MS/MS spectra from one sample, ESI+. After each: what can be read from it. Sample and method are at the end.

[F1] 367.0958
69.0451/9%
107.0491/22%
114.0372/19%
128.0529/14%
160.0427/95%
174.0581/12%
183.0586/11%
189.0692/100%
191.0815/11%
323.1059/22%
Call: Likely formula C16H18N2O6S ([M+H]+, ion C16H19N2O6S+). Estimated probability 0.94. Retention time: 0.6 min.
Peaks: 69.0451 = C3H5N2+ | 107.0491 = C7H7O+ | 114.0372 = C5H8NS+ | 128.0529 = C6H10NS+ | 160.0427 = C6H10NO2S+ | 174.0581 = C7H12NO2S+ (C9H7NO4 lost) | 183.0586 = C8H11N2OS+ (C8H8O5 lost) | 191.0815 = C10H11N2O2+ (C6H8O4S lost) | 323.1059 = C15H19N2O4S+ (CO2 lost)

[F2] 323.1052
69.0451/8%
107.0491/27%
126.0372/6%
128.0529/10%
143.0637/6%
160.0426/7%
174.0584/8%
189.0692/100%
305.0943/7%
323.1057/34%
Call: Likely formula C15H18N2O4S ([M+H]+, ion C15H19N2O4S+). Estimated probability 0.98. Retention time: 0.6 min.
Peaks: 69.0451 = C3H5N2+ | 107.0491 = C7H7O+ | 126.0372 = C6H8NS+ (C9H11NO4 lost) | 128.0529 = C6H10NS+ (C9H9NO4 lost) | 143.0637 = C6H11N2S+ (C9H8O4 lost) | 160.0426 = C6H10NO2S+ (C9H9NO2 lost) | 174.0584 = C7H12NO2S+ (C8H7NO2 lost) | 189.0692 = C7H13N2O2S+ (C8H6O2 lost) | 305.0943 = C15H17N2O3S+ (H2O lost) | 323.1057 = precursor

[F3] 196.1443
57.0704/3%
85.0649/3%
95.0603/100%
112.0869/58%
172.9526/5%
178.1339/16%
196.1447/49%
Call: The ion is C10H18N3O+. Estimated probability 1.00. Retention time: 0.6 min.
Peaks: 95.0603 = C5H7N2+ (C5H11NO lost) | 112.0869 = C5H10N3+ (C5H8O lost) | 178.1339 = C10H16N3+ (H2O lost) | 196.1447 = precursor

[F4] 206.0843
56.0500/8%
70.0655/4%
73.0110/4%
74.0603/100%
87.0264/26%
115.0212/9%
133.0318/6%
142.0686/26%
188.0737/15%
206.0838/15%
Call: Likely formula C8H15NO3S ([M+H]+, ion C8H16NO3S+). Likely class: Carboxylic acids and derivatives. Estimated probability 0.95. Retention time: 0.6 min.
Peaks: 56.0500 = C3H6N+ (C5H10O3S lost) | 74.0603 = C3H8NO+ (C5H8O2S lost) | 87.0264 = C4H7S+ (C4H9NO3 lost) | 115.0212 = C5H7OS+ (C3H9NO2 lost) | 133.0318 = C5H9O2S+ (C3H7NO lost) | 142.0686 = C7H12NS+ (CH2O2 + H2O lost) | 188.0737 = C8H14NO2S+ (H2O lost) | 206.0838 = precursor
Ranked candidates for C8H15NO3S [M+H]+: 12% CC(O)C1NC(C(=O)O)C(C)(C)S1 (in silico) | 4% CC1(CO)NC(C(=O)O)C(C)(C)S1 (in silico) | 84% not listed

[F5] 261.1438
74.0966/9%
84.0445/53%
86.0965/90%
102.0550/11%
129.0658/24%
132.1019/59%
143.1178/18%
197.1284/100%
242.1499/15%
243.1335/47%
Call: Likely formula C11H20N2O5 ([M+H]+, ion C11H21N2O5+). Estimated probability 0.97. Retention time: 0.7 min.
Peaks: 74.0966 = C4H12N+ (C7H9NO5 lost) | 84.0445 = C4H6NO+ (C7H15NO4 lost) | 86.0965 = C5H12N+ (C6H9NO5 lost) | 102.0550 = C4H8NO2+ (C7H13NO3 lost) | 129.0658 = C5H9N2O2+ (C6H12O3 lost) | 132.1019 = C6H14NO2+ (C5H7NO3 lost) | 143.1178 = C7H15N2O+ (C4H6O4 lost) | 197.1284 = C10H17N2O2+ (CH2O2 + H2O lost) | 243.1335 = C11H19N2O4+ (H2O lost)
Ranked candidates for C11H20N2O5 [M+H]+: 43% glutamylisoleucine, CCC(C)C(NC(=O)C(N)CCC(=O)O)C(=O)O | 3% Glu-Leu, CC(C)CC(NC(=O)C(N)CCC(=O)O)C(=O)O | 3% gamma-Glu-Ile, CCC(C)C(NC(=O)CCC(N)C(=O)O)C(=O)O | 51% not listed

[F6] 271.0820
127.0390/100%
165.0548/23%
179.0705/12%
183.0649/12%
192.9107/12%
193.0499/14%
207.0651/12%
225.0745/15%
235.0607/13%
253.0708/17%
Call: The ion is C12H15O7+. Estimated probability 0.98. Retention time: 0.7 min.
Peaks: 127.0390 = C6H7O3+ (C6H8O4 lost) | 165.0548 = C9H9O3+ (C3H6O4 lost) | 179.0705 = C10H11O3+ (C2H4O4 lost) | 183.0649 = C9H11O4+ (C3H4O3 lost) | 193.0499 = C10H9O4+ (C2H6O3 lost) | 207.0651 = C11H11O4+ (CH2O2 + H2O lost) | 235.0607 = C12H11O5+ (2 H2O lost) | 253.0708 = C12H13O6+ (H2O lost)

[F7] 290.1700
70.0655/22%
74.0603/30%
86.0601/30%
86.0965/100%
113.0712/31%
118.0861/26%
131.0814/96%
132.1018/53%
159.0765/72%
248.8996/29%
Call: Likely formula C12H23N3O5 ([M+H]+, ion C12H24N3O5+). Estimated probability 0.96. Retention time: 0.7 min.
Peaks: 70.0655 = C4H8N+ | 74.0603 = C3H8NO+ | 86.0601 = C4H8NO+ | 86.0965 = C5H12N+ | 113.0712 = C5H9N2O+ (C7H15NO4 lost) | 118.0861 = C5H12NO2+ (C7H12N2O3 lost) | 131.0814 = C5H11N2O2+ (C7H13NO3 lost) | 132.1018 = C6H14NO2+ (C6H10N2O3 lost) | 159.0765 = C6H11N2O3+ (C6H13NO2 lost)
Ranked candidates for C12H23N3O5 [M+H]+: 14% Gly-Thr-Leu, CC(C)CC(NC(=O)C(NC(=O)CN)C(C)O)C(=O)O | 3% Gly-Thr-Ile, CCC(C)C(NC(=O)C(NC(=O)CN)C(C)O)C(=O)O | 83% not listed

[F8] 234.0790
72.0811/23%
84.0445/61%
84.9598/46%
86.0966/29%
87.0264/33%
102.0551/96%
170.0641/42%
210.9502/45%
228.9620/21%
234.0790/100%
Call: The ion is C9H16NO4S+. Likely class: Carboxylic acids and derivatives. Estimated probability 0.98. Retention time: 0.9 min.
Peaks: 72.0811 = C4H10N+ (C5H6O4S lost) | 84.0445 = C4H6NO+ (C5H10O3S lost) | 86.0966 = C5H12N+ (C4H4O4S lost) | 87.0264 = C4H7S+ (C5H9NO4 lost) | 102.0551 = C4H8NO2+ (C5H8O2S lost) | 170.0641 = C8H12NOS+ (CH2O2 + H2O lost) | 234.0790 = precursor

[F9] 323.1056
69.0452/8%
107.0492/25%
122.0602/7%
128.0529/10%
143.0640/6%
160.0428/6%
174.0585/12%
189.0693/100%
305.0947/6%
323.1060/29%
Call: The ion is C15H19N2O4S+. Estimated probability 0.99. Retention time: 1.0 min.
Peaks: 69.0452 = C3H5N2+ | 107.0492 = C7H7O+ | 122.0602 = C7H8NO+ | 128.0529 = C6H10NS+ (C9H9NO4 lost) | 143.0640 = C6H11N2S+ (C9H8O4 lost) | 160.0428 = C6H10NO2S+ (C9H9NO2 lost) | 174.0585 = C7H12NO2S+ (C8H7NO2 lost) | 189.0693 = C7H13N2O2S+ (C8H6O2 lost) | 305.0947 = C15H17N2O3S+ (H2O lost) | 323.1060 = precursor

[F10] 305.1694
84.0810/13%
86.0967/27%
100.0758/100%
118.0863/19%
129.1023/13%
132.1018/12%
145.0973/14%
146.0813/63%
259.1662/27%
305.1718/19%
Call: Likely formula C13H24N2O6 ([M+H]+, ion C13H25N2O6+). Likely class: Carboxylic acids and derivatives. Estimated probability 0.97. Retention time: 1.1 min.
Peaks: 84.0810 = C5H10N+ | 86.0967 = C5H12N+ | 100.0758 = C5H10NO+ | 118.0863 = C5H12NO2+ (C8H13NO4 lost) | 129.1023 = C6H13N2O+ (C7H12O5 lost) | 132.1018 = C6H14NO2+ (C7H11NO4 lost) | 145.0973 = C6H13N2O2+ (C7H12O4 lost) | 146.0813 = C6H12NO3+ (C7H13NO3 lost) | 259.1662 = C12H23N2O4+ (CH2O2 lost) | 305.1718 = precursor
Ranked candidates for C13H24N2O6 [M+H]+: 5% CCC(C)C(NC(=O)C(NC(C)C(=O)O)C(C)O)C(=O)O (in silico) | 5% CCC(C)C(NC(=O)C(C)NC(C(=O)O)C(C)O)C(=O)O (in silico) | 90% not listed

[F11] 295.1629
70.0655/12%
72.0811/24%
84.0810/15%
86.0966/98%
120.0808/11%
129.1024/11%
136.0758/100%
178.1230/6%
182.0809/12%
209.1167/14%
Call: [M+H]+ of C15H22N2O4: H-Leu-Tyr-OH, CC(C)CC(N)C(=O)NC(Cc1ccc(O)cc1)C(=O)O, or an isomer much like it. Likely class: Carboxylic acids and derivatives. Estimated probability 0.94. Retention time: 1.4 min.
Peaks: 70.0655 = C4H8N+ | 72.0811 = C4H10N+ | 84.0810 = C5H10N+ | 86.0966 = C5H12N+ | 120.0808 = C8H10N+ (C7H13NO4 lost) | 129.1024 = C6H13N2O+ (C9H10O3 lost) | 136.0758 = C8H10NO+ (C7H13NO3 lost) | 178.1230 = C11H16NO+ (C4H7NO3 lost) | 182.0809 = C9H12NO3+ (C6H11NO lost) | 209.1167 = C12H17O3+ (C3H6N2O lost)
Ranked candidates for C15H22N2O4 [M+H]+: 45% H-Leu-Tyr-OH, CC(C)CC(N)C(=O)NC(Cc1ccc(O)cc1)C(=O)O | 7% Ile-Tyr, CCC(C)C(N)C(=O)NC(Cc1ccc(O)cc1)C(=O)O | 48% not listed

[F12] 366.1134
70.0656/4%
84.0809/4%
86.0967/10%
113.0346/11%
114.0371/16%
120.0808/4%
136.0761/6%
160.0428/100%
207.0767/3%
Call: Likely formula C16H19N3O5S ([M+H]+, ion C16H20N3O5S+). Estimated probability 0.97. Retention time: 1.5 min.
Peaks: 70.0656 = C4H8N+ | 86.0967 = C5H12N+ | 113.0346 = C4H5N2O2+ | 114.0371 = C5H8NS+ | 136.0761 = C8H10NO+ | 160.0428 = C6H10NO2S+
Ranked candidates for C16H19N3O5S [M+H]+: 18% amoxicillin diketopiperazine, CC1(C)SC(C2NC(=O)C(c3ccc(O)cc3)NC2=O)NC1C(=O)O | 82% not listed

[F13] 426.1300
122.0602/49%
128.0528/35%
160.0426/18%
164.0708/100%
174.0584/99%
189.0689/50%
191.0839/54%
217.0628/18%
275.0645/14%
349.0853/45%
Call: Likely formula C18H23N3O7S ([M+H]+, ion C18H24N3O7S+). Likely class: Carboxylic acids and derivatives. Estimated probability 0.96. Retention time: 1.5 min.
Peaks: 122.0602 = C7H8NO+ | 128.0528 = C6H10NS+ | 160.0426 = C6H10NO2S+ | 164.0708 = C9H10NO2+ | 174.0584 = C7H12NO2S+ | 189.0689 = C7H13N2O2S+ | 275.0645 = C17H11N2S+ (CH13NO7 lost) | 349.0853 = C16H17N2O5S+ (C2H7NO2 lost)
Ranked candidates for C18H23N3O7S [M+H]+: 9% CC(=O)NC(C(=O)NC(C(=O)O)C1NC(C(=O)O)C(C)(C)S1)c1ccc(O)cc1 (in silico) | 4% CC(=O)NC(C(=O)NC(C=NC(C(=O)O)C(C)(C)S)C(=O)O)c1ccc(O)cc1 (in silico) | 87% not listed

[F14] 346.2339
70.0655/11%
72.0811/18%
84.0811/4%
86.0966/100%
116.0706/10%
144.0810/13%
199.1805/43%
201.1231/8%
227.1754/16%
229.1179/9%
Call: Likely formula C16H31N3O5 ([M+H]+, ion C16H32N3O5+). Likely class: Polypeptides. Estimated probability 0.96. Retention time: 1.5 min.
Peaks: 70.0655 = C4H8N+ | 72.0811 = C4H10N+ | 84.0811 = C5H10N+ | 86.0966 = C5H12N+ | 116.0706 = C5H10NO2+ | 144.0810 = C10H10N+ | 199.1805 = C11H23N2O+ (C5H9NO4 lost) | 201.1231 = C9H17N2O3+ (C7H15NO2 lost) | 227.1754 = C12H23N2O2+ (C4H9NO3 lost) | 229.1179 = C10H17N2O4+ (C6H15NO lost)

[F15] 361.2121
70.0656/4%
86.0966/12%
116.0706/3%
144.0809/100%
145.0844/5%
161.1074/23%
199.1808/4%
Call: Likely formula C20H28N2O4 ([M+H]+, ion C20H29N2O4+). Estimated probability 0.95. Retention time: 1.5 min.
Peaks: 70.0656 = C4H8N+ | 86.0966 = C5H12N+ | 144.0809 = C10H10N+ | 161.1074 = C10H13N2+ | 199.1808 = C11H23N2O+ (C9H6O3 lost)
Ranked candidates for C20H28N2O4 [M+H]+: 14% O=C(CCCCCCCC(O)C(=O)O)NCCc1c[nH]c2ccccc12 (in silico) | 5% O=C(O)CCCCCCC(O)CC(=O)NCCc1c[nH]c2ccccc12 (in silico) | 81% not listed

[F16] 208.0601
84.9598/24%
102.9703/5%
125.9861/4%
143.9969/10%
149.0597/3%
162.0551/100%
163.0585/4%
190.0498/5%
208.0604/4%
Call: Likely formula C10H9NO4 ([M+H]+, ion C10H10NO4+). Estimated probability 0.90. Retention time: 1.6 min.
Peaks: 162.0551 = C9H8NO2+ (CH2O2 lost) | 190.0498 = C10H8NO3+ (H2O lost) | 208.0604 = precursor

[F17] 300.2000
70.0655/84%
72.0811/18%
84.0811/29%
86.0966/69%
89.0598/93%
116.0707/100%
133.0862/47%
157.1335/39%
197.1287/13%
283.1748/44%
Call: The ion is C12H30NO7+. Likely class: Organooxygen compounds. Estimated probability 0.99. Retention time: 1.6 min.
Peaks: 89.0598 = C4H9O2+ | 133.0862 = C6H13O3+ (C6H17NO4 lost) | 283.1748 = C12H27O7+ (NH3 lost)

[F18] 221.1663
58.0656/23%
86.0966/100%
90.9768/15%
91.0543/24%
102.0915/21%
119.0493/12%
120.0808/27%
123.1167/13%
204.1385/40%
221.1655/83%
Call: Likely formula C13H20N2O ([M+H]+, ion C13H21N2O+). Likely class: Benzene and substituted derivatives. Estimated probability 0.95. Retention time: 1.6 min.
Peaks: 58.0656 = C3H8N+ (C10H13NO lost) | 86.0966 = C5H12N+ (C8H9NO lost) | 91.0543 = C7H7+ (C6H14N2O lost) | 102.0915 = C5H12NO+ (C8H9N lost) | 119.0493 = C8H7O+ (C5H14N2 lost) | 120.0808 = C8H10N+ (C5H11NO lost) | 123.1167 = C9H15+ (C4H6N2O lost) | 204.1385 = C13H18NO+ (NH3 lost) | 221.1655 = precursor
Ranked candidates for C13H20N2O [M+H]+: 22% N-(5-aminopentyl)-2-phenylacetamide, NCCCCCNC(=O)Cc1ccccc1 (in silico) | 78% not listed

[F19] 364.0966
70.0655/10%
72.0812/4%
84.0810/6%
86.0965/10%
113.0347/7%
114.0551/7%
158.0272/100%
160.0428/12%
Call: C16H17N3O5S, [M+H]+: cefadroxil or an isomer (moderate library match). CC1=C(C(=O)O)N2C(=O)C(NC(=O)C(N)c3ccc(O)cc3)C2SC1. Class: Organoheterocyclic compounds > Lactams. Retention time: 1.7 min.
Peaks: 113.0347 = C4H5N2O2+ | 114.0551 = C5H8NO2+ | 158.0272 = C6H8NO2S+ | 160.0428 = C6H10NO2S+

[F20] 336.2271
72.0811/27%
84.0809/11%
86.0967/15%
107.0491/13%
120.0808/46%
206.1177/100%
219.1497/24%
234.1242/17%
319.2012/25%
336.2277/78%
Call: Likely formula C18H29N3O3 ([M+H]+, ion C18H30N3O3+). Estimated probability 0.72. Retention time: 1.7 min.
Peaks: 72.0811 = C4H10N+ | 84.0809 = C5H10N+ | 86.0967 = C5H12N+ | 107.0491 = C7H7O+ | 120.0808 = C8H10N+ | 206.1177 = C12H16NO2+ (C6H14N2O lost) | 219.1497 = C13H19N2O+ (C5H11NO2 lost) | 234.1242 = C12H16N3O2+ (C6H14O lost) | 319.2012 = C18H27N2O3+ (NH3 lost) | 336.2277 = precursor
Ranked candidates for C18H29N3O3 [M+H]+: 15% CC(=O)NCCCCNCCCNC(=O)CCc1ccc(O)cc1 (in silico) | 3% CC(=O)NCCCNCCCCNC(=O)CCc1ccc(O)cc1 (in silico) | 82% not listed

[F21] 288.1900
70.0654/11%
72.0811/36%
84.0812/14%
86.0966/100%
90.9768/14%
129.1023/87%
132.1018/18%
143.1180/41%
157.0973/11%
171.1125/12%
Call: Likely formula C13H25N3O4 ([M+H]+, ion C13H26N3O4+). Likely class: Carboxylic acids and derivatives. Estimated probability 0.94. Retention time: 1.8 min.
Peaks: 70.0654 = C4H8N+ | 72.0811 = C4H10N+ | 84.0812 = C5H10N+ | 86.0966 = C5H12N+ | 129.1023 = C6H13N2O+ (C7H13NO3 lost) | 132.1018 = C6H14NO2+ (C7H12N2O2 lost) | 143.1180 = C7H15N2O+ (C6H11NO3 lost) | 157.0973 = C7H13N2O2+ (C6H13NO2 lost) | 171.1125 = C8H15N2O2+ (C5H11NO2 lost)
Ranked candidates for C13H25N3O4 [M+H]+: 32% Gly-Val-Leu, CC(C)CC(NC(=O)C(NC(=O)CN)C(C)C)C(=O)O | 7% Gly-Val-Ile, CCC(C)C(NC(=O)C(NC(=O)CN)C(C)C)C(=O)O | 61% not listed

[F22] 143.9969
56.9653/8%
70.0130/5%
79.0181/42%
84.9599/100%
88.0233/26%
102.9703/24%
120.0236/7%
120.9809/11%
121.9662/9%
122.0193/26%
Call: No annotation. Retention time: 1.8 min.

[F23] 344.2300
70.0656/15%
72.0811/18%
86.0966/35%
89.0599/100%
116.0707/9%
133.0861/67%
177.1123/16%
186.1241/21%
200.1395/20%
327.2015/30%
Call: The ion is C14H34NO8+. Likely class: Organooxygen compounds. Estimated probability 1.00. Retention time: 1.8 min.
Peaks: 89.0599 = C4H9O2+ | 133.0861 = C6H13O3+ | 177.1123 = C8H17O4+ (C6H17NO4 lost) | 327.2015 = C14H31O8+ (NH3 lost)

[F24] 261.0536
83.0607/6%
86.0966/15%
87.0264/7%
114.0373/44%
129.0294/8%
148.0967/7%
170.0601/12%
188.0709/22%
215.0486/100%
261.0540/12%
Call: Likely formula C9H12N2O5S ([M+H]+, ion C9H13N2O5S+). Estimated probability 0.94. Retention time: 1.8 min.
Peaks: 83.0607 = C4H7N2+ (C5H6O5S lost) | 87.0264 = C4H7S+ (C5H6N2O5 lost) | 114.0373 = C5H8NS+ (C4H5NO5 lost) | 129.0294 = C4H5N2O3+ (C5H8O2S lost) | 215.0486 = C8H11N2O3S+ (CH2O2 lost) | 261.0540 = precursor
Ranked candidates for C9H12N2O5S [M+H]+: 34% CC1(C)SC2C(C(=O)O)NC(=O)N2C1C(=O)O | 66% not listed

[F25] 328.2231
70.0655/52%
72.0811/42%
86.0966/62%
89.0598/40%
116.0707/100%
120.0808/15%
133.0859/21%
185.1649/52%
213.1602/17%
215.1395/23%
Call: Likely formula C16H29N3O4 ([M+H]+, ion C16H30N3O4+). Estimated probability 0.98. Retention time: 1.8 min.
Peaks: 70.0655 = C4H8N+ | 72.0811 = C4H10N+ | 86.0966 = C5H12N+ | 116.0707 = C5H10NO2+ | 120.0808 = C8H10N+ | 185.1649 = C10H21N2O+ (C6H9NO3 lost) | 213.1602 = C11H21N2O2+ (C5H9NO2 lost) | 215.1395 = C10H19N2O3+ (C6H11NO lost)

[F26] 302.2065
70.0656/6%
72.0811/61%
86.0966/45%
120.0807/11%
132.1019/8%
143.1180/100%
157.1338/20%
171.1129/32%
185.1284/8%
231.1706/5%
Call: Likely formula C14H27N3O4 ([M+H]+, ion C14H28N3O4+). Estimated probability 1.00. Retention time: 1.8 min.
Peaks: 70.0656 = C4H8N+ | 72.0811 = C4H10N+ | 86.0966 = C5H12N+ | 120.0807 = C8H10N+ (C6H18N2O4 lost) | 132.1019 = C6H14NO2+ (C8H14N2O2 lost) | 143.1180 = C7H15N2O+ (C7H13NO3 lost) | 157.1338 = C8H17N2O+ (C6H11NO3 lost) | 171.1129 = C8H15N2O2+ (C6H13NO2 lost) | 185.1284 = C9H17N2O2+ (C5H11NO2 lost) | 231.1706 = C11H23N2O3+ (C3H5NO lost)
Ranked candidates for C14H27N3O4 [M+H]+: 18% Ala-Val-Ile, CCC(C)C(NC(=O)C(NC(=O)C(C)N)C(C)C)C(=O)O | 12% Ala-Val-Leu, CC(C)CC(NC(=O)C(NC(=O)C(C)N)C(C)C)C(=O)O | 70% not listed

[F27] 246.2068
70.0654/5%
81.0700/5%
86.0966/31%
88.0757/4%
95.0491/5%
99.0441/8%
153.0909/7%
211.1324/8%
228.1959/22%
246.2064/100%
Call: The ion is C13H28NO3+. Estimated probability 0.97. Retention time: 1.9 min.
Peaks: 81.0700 = C6H9+ (C7H19NO3 lost) | 95.0491 = C6H7O+ (C7H21NO2 lost) | 99.0441 = C5H7O2+ (C8H21NO lost) | 228.1959 = C13H26NO2+ (H2O lost) | 246.2064 = precursor

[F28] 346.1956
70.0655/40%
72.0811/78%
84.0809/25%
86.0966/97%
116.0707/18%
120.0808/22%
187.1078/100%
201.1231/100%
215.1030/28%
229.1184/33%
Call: Likely formula C15H27N3O6 ([M+H]+, ion C15H28N3O6+). Likely class: Polypeptides. Estimated probability 0.96. Retention time: 1.9 min.
Peaks: 70.0655 = C4H8N+ | 72.0811 = C4H10N+ | 84.0809 = C5H10N+ | 86.0966 = C5H12N+ | 116.0707 = C5H10NO2+ | 120.0808 = C8H10N+ | 187.1078 = C8H15N2O3+ (C7H13NO3 lost) | 201.1231 = C9H17N2O3+ (C6H11NO3 lost) | 215.1030 = C9H15N2O4+ (C6H13NO2 lost) | 229.1184 = C10H17N2O4+ (C5H11NO2 lost)
Ranked candidates for C15H27N3O6 [M+H]+: 9% Val-Asp-Ile, CCC(C)C(NC(=O)C(CC(=O)O)NC(=O)C(N)C(C)C)C(=O)O | 7% Val-Asp-Leu, CC(C)CC(NC(=O)C(CC(=O)O)NC(=O)C(N)C(C)C)C(=O)O | 84% not listed

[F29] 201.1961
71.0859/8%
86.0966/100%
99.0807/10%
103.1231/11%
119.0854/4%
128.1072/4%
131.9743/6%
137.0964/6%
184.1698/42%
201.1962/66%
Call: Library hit: CCCCCC(=O)NCCCCCN; C11H24N2O; [M+H]+. Retention time: 2.0 min.
Peaks: 71.0859 = C5H11+ from *CCCCC | 86.0966 = C5H12N+ from *CCCCCN | 99.0807 = C6H11O+ from *C(=O)CCCCC | 103.1231 = C5H15N2+ from *NCCCCCN | 128.1072 = C7H14NO+ from *CNC(=O)CCCCC | 184.1698 = C11H22NO+ (NH3 lost) | 201.1962 = precursor

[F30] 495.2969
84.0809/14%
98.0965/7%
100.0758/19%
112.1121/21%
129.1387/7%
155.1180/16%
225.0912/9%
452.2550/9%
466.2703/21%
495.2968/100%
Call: Likely formula C28H38N4O4 ([M+H]+, ion C28H39N4O4+). Likely class: Macrolactams. Estimated probability 0.99. Retention time: 2.0 min.
Peaks: 84.0809 = C5H10N+ | 98.0965 = C6H12N+ | 100.0758 = C5H10NO+ | 112.1121 = C7H14N+ | 129.1387 = C7H17N2+ | 155.1180 = C8H15N2O+ | 225.0912 = C15H13O2+ | 452.2550 = C26H34N3O4+ (C2H5N lost) | 466.2703 = C27H36N3O4+ (CH3N lost) | 495.2968 = precursor
Ranked candidates for C28H38N4O4 [M+H]+: 18% O=C1CC2NCCCNCCCCN(CCCN1)C(=O)CCc1ccc(O)c(c1)Oc1ccc2cc1 (in silico) | 82% not listed

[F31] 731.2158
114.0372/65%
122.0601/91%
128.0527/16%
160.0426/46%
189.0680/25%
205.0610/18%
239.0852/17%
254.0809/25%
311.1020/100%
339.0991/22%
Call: The ion is C32H39N6O10S2+. Likely class: Peptidomimetics. Estimated probability 0.94. Retention time: 2.1 min.
Peaks: 114.0372 = C5H8NS+ | 122.0601 = C7H8NO+ | 128.0527 = C6H10NS+ | 160.0426 = C6H10NO2S+ | 205.0610 = C10H9N2O3+

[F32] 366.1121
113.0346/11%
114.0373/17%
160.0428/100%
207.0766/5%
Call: Likely formula C16H19N3O5S ([M+H]+, ion C16H20N3O5S+). Likely class: Peptidomimetics. Estimated probability 0.99. Retention time: 2.1 min.
Peaks: 113.0346 = C4H5N2O2+ | 114.0373 = C5H8NS+ | 160.0428 = C6H10NO2S+ | 207.0766 = C10H11N2O3+ (C6H9NO2S lost)
Ranked candidates for C16H19N3O5S [M+H]+: 18% amoxicillin diketopiperazine, CC1(C)SC(C2NC(=O)C(c3ccc(O)cc3)NC2=O)NC1C(=O)O | 82% not listed

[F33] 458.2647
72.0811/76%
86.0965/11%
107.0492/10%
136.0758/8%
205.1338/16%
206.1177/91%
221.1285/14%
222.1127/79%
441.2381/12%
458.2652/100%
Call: Likely formula C25H35N3O5 ([M+H]+, ion C25H36N3O5+). Likely class: Phenols. Estimated probability 0.99. Retention time: 2.1 min.
Peaks: 72.0811 = C4H10N+ | 86.0965 = C5H12N+ | 107.0492 = C7H7O+ | 136.0758 = C8H10NO+ | 205.1338 = C12H17N2O+ | 206.1177 = C12H16NO2+ | 221.1285 = C12H17N2O2+ | 222.1127 = C12H16NO3+ | 441.2381 = C25H33N2O5+ (NH3 lost) | 458.2652 = precursor
Ranked candidates for C25H35N3O5 [M+H]+: 10% NCCCCN(CCCNC(=O)CCc1ccc(O)cc1)C(=O)CCc1ccc(O)c(O)c1 (in silico) | 6% NCCCCN(CCCNC(=O)CCc1ccc(O)c(O)c1)C(=O)CCc1ccc(O)cc1 (in silico) | 84% not listed

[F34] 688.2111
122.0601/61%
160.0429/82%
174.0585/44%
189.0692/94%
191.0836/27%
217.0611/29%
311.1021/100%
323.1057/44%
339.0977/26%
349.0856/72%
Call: The ion is C31H38N5O9S2+. This ion alone may not settle the call. Estimated probability 0.94. Retention time: 2.2 min.
Peaks: 122.0601 = C7H8NO+ | 160.0429 = C6H10NO2S+ | 174.0585 = C7H12NO2S+

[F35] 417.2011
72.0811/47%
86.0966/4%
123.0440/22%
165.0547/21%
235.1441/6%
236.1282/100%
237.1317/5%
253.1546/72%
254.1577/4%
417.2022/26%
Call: Likely formula C22H28N2O6 ([M+H]+, ion C22H29N2O6+). Likely class: Phenols. Estimated probability 0.99. Retention time: 2.3 min.
Peaks: 72.0811 = C4H10N+ | 86.0966 = C5H12N+ | 123.0440 = C7H7O2+ | 165.0547 = C9H9O3+ | 235.1441 = C13H19N2O2+ (C9H10O4 lost) | 236.1282 = C13H18NO3+ (C9H11NO3 lost) | 253.1546 = C13H21N2O3+ (C9H8O3 lost) | 417.2022 = precursor
Ranked candidates for C22H28N2O6 [M+H]+: 20% O=C(CCc1ccc(O)c(O)c1)NCCCCNC(=O)CCc1ccc(O)c(O)c1 (in silico) | 4% O=C(CCc1ccc(O)cc1O)NCCCCNC(=O)CCc1ccc(O)cc1O | 76% not listed

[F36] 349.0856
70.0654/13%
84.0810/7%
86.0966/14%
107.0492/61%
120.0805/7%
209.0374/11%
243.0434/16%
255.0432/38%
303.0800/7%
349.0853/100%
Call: Likely formula C16H16N2O5S ([M+H]+, ion C16H17N2O5S+). Estimated probability 0.92. Retention time: 2.3 min.
Peaks: 70.0654 = C4H8N+ | 84.0810 = C5H10N+ | 107.0492 = C7H7O+ | 120.0805 = C8H10N+ | 209.0374 = C9H9N2O2S+ (C7H8O3 lost) | 243.0434 = C9H11N2O4S+ (C7H6O lost) | 255.0432 = C10H11N2O4S+ (C6H6O lost) | 303.0800 = C15H15N2O3S+ (CH2O2 lost) | 349.0853 = precursor
Ranked candidates for C16H16N2O5S [M+H]+: 12% CC1(C)SC(=C2N=C(Cc3ccc(O)cc3)OC2=O)NC1C(=O)O (in silico) | 88% not listed

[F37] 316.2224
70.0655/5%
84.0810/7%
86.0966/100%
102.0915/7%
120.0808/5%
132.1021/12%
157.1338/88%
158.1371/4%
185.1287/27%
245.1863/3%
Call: Likely formula C15H29N3O4 ([M+H]+, ion C15H30N3O4+). Estimated probability 0.99. Retention time: 2.3 min.
Peaks: 70.0655 = C4H8N+ | 84.0810 = C5H10N+ | 86.0966 = C5H12N+ | 102.0915 = C5H12NO+ | 120.0808 = C8H10N+ (C7H20N2O4 lost) | 132.1021 = C6H14NO2+ (C9H16N2O2 lost) | 157.1338 = C8H17N2O+ (C7H13NO3 lost) | 185.1287 = C9H17N2O2+ (C6H13NO2 lost)
Ranked candidates for C15H29N3O4 [M+H]+: 8% Ala-Ile-Ile, CCC(C)C(NC(=O)C(NC(=O)C(C)N)C(C)CC)C(=O)O | 6% Ala-Ile-Leu, CCC(C)C(NC(=O)C(C)N)C(=O)NC(CC(C)C)C(=O)O | 5% Ala-Leu-Ile, CCC(C)C(NC(=O)C(CC(C)C)NC(=O)C(C)N)C(=O)O | 3% Ala-Leu-Leu, CC(C)CC(NC(=O)C(CC(C)C)NC(=O)C(C)N)C(=O)O | 78% not listed

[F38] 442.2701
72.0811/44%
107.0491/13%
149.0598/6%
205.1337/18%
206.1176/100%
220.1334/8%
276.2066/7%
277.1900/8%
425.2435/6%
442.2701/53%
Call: Likely formula C25H35N3O4 ([M+H]+, ion C25H36N3O4+). Likely class: Phenols. Estimated probability 0.97. Retention time: 2.3 min.
Peaks: 72.0811 = C4H10N+ | 107.0491 = C7H7O+ | 149.0598 = C9H9O2+ | 205.1337 = C12H17N2O+ | 206.1176 = C12H16NO2+ | 220.1334 = C13H18NO2+ | 276.2066 = C16H26N3O+ (C9H10O3 lost) | 277.1900 = C16H25N2O2+ (C9H11NO2 lost) | 425.2435 = C25H33N2O4+ (NH3 lost) | 442.2701 = precursor
Ranked candidates for C25H35N3O4 [M+H]+: 17% NCCCCN(CCCNC(=O)CCc1ccc(O)cc1)C(=O)CCc1ccc(O)cc1 (in silico) | 3% O=C(CCc1ccc(O)cc1)NCCCCNCCCNC(=O)CCc1ccc(O)cc1 (in silico) | 80% not listed

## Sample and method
Organism: Homo sapiens
Acquired on: Q Exactive
Sample metadata: material: feces; clinical group: healthy; method: C18 positive ESI, Q Exactive; extract: ethanol-water (9:1)
Study: Amerindians UrbanizationGradient
Tags: feces, urine, skin, urban
